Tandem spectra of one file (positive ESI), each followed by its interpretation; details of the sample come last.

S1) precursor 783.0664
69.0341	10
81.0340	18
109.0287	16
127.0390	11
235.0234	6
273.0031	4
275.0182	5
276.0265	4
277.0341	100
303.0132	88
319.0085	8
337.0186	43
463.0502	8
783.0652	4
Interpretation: Fragments: 337.0186 C14H9O10+, 277.0341 C13H9O7+, 109.0287 C6H5O2+, 81.0340 C5H5O+. The ion is C34H23O22+. Likely class: Tannins. Observed at 3.9 min.

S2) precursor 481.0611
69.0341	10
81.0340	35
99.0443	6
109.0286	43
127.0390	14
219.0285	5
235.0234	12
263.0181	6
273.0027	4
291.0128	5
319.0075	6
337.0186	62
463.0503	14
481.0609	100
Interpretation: The ion is C20H17O14+. Likely class: Tannins. Observed at 3.7 min.

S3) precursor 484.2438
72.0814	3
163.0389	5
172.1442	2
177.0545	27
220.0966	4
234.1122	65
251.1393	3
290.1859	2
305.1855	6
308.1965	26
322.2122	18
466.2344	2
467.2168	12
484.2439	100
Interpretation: The ion is C26H34N3O6+. Observed at 3.9 min.

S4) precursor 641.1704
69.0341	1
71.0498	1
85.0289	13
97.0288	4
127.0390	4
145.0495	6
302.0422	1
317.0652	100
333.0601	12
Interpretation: Peaks explained: 317.0652 C16H13O7+, 97.0288 C5H5O2+, 85.0289 C4H5O2+, 69.0341 C4H5O+. [M+H]+, C28H32O17, COc1cc(O)c2c(=O)c(OC3OC(CO)C(O)C(O)C3OC3OC(CO)C(O)C(O)C3O)c(-c3ccc(O)c(O)c3)oc2c1, RH-Mpap [level 2] No standard was run, so an isomer is possible. Compound class: Phenylpropanoids and polyketides > Flavonoids. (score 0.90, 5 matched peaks). Observed at 4.3 min.

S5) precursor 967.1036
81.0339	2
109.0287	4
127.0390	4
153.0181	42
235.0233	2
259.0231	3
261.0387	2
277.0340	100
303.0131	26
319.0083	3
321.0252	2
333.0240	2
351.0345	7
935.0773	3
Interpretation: The ion is C42H31O27+. Likely class: Tannins. Observed at 4.4 min.

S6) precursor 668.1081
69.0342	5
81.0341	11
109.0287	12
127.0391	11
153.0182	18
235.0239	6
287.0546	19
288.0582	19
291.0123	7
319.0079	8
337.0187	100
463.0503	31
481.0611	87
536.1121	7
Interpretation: Main product ions: 481.0611 C20H17O14+, 463.0503 C20H15O13+, 337.0187 C14H9O10+, 287.0546 C15H11O6+, 153.0182 C7H5O4+, 109.0287 C6H5O2+. C27H26NO19+; most likely C27H22O19 as [M+NH4]+. No structure assigned. Likely class: Tannins. Observed at 3.7 min.

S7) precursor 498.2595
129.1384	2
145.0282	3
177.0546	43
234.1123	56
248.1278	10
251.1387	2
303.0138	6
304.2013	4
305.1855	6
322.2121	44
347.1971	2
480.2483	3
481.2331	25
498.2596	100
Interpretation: The ion is C27H36N3O6+. Likely class: Phenols. Observed at 4.4 min.

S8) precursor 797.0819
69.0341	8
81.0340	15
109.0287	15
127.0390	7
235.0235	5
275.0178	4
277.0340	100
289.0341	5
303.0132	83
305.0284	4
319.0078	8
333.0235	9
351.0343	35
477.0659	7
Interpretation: The ion is C35H25O22+. Likely class: Tannins. Observed at 4.3 min.

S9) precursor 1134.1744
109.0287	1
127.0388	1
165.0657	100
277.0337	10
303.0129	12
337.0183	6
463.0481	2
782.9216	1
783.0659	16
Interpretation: Not annotated. Observed at 3.6 min.

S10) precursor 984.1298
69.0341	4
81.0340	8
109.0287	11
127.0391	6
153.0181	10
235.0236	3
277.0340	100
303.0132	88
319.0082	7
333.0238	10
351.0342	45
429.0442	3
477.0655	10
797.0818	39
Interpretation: Assigned ions: 797.0818 C35H25O22+, 351.0342 C15H11O10+, 277.0340 C13H9O7+, 109.0287 C6H5O2+. The ion is C42H34NO27+. Likely class: Tannins. Observed at 4.3 min.
Ranked candidates for C42H30O27 [M+NH4]+: COC(=O)C(=O)CC1C(=O)OC2C3COC(=O)c4cc(O)c(O)c(O)c4-c4c(cc(O)c(O)c4O)C(=O)OC2C(OC(=O)c2cc(O)c(O)c4c2C1C(=O)O4)C(OC(=O)c1cc(O)c(O)c(O)c1)O3 (0.08); COC(=O)C1(O)C(=O)C2=C3C(=O)OC(C2O)C(C2OC(=O)c4cc(O)c(O)c(O)c4-c4c(cc(O)c(O)c4O)C(=O)OCC2OC(=O)c2cc(O)c(O)c(O)c2)OC(=O)c2cc(O)c(O)c(O)c2C31 (0.04); other (0.88)

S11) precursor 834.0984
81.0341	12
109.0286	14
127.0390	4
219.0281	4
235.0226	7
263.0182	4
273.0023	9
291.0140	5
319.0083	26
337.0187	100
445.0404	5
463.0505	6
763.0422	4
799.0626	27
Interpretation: Assigned ions: 799.0626 C34H23O23+, 337.0187 C14H9O10+, 109.0286 C6H5O2+, 81.0341 C5H5O+. C34H28NO24+; most likely C34H24O24 as [M+NH4]+. No structure assigned. Likely class: Tannins. Observed at 4.1 min.

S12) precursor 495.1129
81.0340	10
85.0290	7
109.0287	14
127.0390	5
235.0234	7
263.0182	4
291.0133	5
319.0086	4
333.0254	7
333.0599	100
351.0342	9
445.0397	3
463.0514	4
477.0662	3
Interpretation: C22H23O13+; most likely C22H22O13 as [M+H]+. No structure assigned. Likely class: Flavonoids. Observed at 4.0 min.

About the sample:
Organism or sample type: Ricinus communis
MS platform: Orbitrap Fusion
Sample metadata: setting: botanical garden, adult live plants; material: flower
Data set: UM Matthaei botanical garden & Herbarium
Tags: Plant peptides
